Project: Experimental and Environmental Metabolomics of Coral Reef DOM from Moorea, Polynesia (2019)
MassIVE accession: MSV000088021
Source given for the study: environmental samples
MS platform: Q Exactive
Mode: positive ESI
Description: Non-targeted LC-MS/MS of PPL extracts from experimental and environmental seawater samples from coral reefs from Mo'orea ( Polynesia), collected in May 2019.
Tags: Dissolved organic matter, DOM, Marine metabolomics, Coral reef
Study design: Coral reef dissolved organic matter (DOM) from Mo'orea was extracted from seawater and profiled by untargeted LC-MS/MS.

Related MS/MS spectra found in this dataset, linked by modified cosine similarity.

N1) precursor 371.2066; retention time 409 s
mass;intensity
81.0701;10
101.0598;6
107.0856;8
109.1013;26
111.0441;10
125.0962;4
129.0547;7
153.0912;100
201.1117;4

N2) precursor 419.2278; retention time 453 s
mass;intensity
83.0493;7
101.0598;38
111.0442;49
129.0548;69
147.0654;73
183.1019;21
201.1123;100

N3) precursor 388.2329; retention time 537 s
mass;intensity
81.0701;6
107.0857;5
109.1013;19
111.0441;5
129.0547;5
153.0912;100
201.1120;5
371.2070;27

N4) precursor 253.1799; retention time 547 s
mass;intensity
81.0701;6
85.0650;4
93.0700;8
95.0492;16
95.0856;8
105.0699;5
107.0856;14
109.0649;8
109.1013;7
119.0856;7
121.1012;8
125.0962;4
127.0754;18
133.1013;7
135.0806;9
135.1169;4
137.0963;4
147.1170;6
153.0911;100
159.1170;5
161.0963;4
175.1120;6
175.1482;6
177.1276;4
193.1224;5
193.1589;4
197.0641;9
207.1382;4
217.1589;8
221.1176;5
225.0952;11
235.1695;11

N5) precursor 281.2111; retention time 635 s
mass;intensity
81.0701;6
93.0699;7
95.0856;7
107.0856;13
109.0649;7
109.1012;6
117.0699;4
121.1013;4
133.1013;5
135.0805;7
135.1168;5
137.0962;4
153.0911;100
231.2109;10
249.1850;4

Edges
N1 to N2: +48.0213, +CH4O2
N1 to N3: +17.0264, +H3N
N5 to N1: +89.9955, +C2H2O4
N4 to N5: +28.0312, +C2H4

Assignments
N2: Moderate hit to (AA-BD)2 linear, O=C(O)CCCCC(=O)OCCCCOC(=O)CCCCC(=O)OCCCCO; C20H34O9 as [M+H]+. The formula is firmer than the structure.
N1: The ion is C19H31O7+.
N3: Ion C19H34NO7+, likely [M+NH4]+ of C19H30O7; structure open.
N5: The ion is C17H29O3+. Estimated probability 1.00.
N4: Ion C15H25O3+, likely [M+H]+ of C15H24O3; structure open. Estimated probability 0.90.
